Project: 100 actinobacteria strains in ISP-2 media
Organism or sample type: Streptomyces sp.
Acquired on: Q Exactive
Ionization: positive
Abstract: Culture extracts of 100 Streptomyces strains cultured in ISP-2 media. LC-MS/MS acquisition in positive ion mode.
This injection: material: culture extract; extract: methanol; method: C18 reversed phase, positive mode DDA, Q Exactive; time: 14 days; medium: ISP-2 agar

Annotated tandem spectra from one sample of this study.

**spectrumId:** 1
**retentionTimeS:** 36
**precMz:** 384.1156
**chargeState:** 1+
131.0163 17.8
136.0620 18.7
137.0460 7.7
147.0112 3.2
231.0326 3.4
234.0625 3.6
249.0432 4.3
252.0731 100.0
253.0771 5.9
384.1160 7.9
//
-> [M+H]+ of C14H17N5O8. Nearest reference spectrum S-N6-succinyladenosine, O=C(O)CC(Nc1ncnc2c1ncn2C1OC(CO)C(O)C1O)C(=O)O; the fit is partial, so an isomer is as likely. Compound class: Nucleosides, nucleotides, and analogues / Purine nucleosides.
Annotated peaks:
  384.1160: C14H18N5O8+ (precursor)
  252.0731: C9H10N5O4+
  234.0625: C9H8N5O3+
  136.0620: C5H6N5+

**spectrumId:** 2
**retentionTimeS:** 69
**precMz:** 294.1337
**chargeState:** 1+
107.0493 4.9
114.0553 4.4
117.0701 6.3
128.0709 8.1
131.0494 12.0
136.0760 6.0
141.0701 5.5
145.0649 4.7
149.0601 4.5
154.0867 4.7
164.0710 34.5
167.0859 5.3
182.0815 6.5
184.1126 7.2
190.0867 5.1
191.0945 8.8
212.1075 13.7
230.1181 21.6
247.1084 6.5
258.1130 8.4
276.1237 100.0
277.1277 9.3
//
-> Likely formula C15H19NO5 ([M+H]+, ion C15H20NO5+).
Annotated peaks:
  276.1237: C15H18NO4+
  258.1130: C15H16NO3+
  230.1181: C14H16NO2+
  212.1075: C14H14NO+
  190.0867: C11H12NO2+
  184.1126: C13H14N+
  182.0815: C9H12NO3+
  167.0859: C13H11+
  164.0710: C9H10NO2+
  154.0867: C8H12NO2+
  149.0601: C9H9O2+
  145.0649: C10H9O+
  141.0701: C11H9+
  136.0760: C8H10NO+
  131.0494: C9H7O+
  128.0709: C6H10NO2+
  117.0701: C9H9+
  114.0553: C5H8NO2+
  107.0493: C7H7O+

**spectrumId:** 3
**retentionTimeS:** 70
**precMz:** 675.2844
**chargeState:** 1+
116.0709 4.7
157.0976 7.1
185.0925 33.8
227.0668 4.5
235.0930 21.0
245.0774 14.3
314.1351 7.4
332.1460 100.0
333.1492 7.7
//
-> Composition C27H43N6O14+; not identified further. Class: Polypeptides.
Annotated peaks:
  332.1460: C13H22N3O7+
  314.1351: C13H20N3O6+
  185.0925: C8H13N2O3+
  157.0976: C7H13N2O2+
  116.0709: C5H10NO2+

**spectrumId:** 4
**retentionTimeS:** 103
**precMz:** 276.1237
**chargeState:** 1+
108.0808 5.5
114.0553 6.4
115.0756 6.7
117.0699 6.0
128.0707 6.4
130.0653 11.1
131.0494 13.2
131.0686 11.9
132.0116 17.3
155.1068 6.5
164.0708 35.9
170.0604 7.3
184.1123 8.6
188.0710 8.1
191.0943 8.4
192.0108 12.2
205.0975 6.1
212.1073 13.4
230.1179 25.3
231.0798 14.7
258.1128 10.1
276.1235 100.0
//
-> Composition C15H18NO4+; not identified further.
Annotated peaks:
  276.1235: C15H18NO4+ (precursor)
  258.1128: C15H16NO3+
  230.1179: C14H16NO2+
  212.1073: C14H14NO+
  191.0943: C11H13NO2+•
  188.0710: C11H10NO2+
  184.1123: C13H14N+
  170.0604: C11H8NO+
  164.0708: C9H10NO2+
  155.1068: C9H15O2+
  131.0494: C9H7O+
  130.0653: C9H8N+
  128.0707: C6H10NO2+
  117.0699: C9H9+
  115.0756: C6H11O2+
  114.0553: C5H8NO2+
  108.0808: C7H10N+

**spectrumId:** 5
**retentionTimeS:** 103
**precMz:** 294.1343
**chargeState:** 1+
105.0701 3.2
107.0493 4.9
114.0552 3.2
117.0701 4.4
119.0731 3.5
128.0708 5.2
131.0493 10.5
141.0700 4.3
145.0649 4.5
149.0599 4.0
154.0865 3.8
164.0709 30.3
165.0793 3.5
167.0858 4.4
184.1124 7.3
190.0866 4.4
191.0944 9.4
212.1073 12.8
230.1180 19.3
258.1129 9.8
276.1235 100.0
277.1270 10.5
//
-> Likely formula C15H19NO5 ([M+H]+, ion C15H20NO5+).
Annotated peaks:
  276.1235: C15H18NO4+
  258.1129: C15H16NO3+
  230.1180: C14H16NO2+
  212.1073: C14H14NO+
  190.0866: C11H12NO2+
  184.1124: C13H14N+
  167.0858: C13H11+
  164.0709: C9H10NO2+
  145.0649: C10H9O+
  141.0700: C11H9+
  131.0493: C9H7O+
  128.0708: C6H10NO2+
  117.0701: C9H9+
  107.0493: C7H7O+
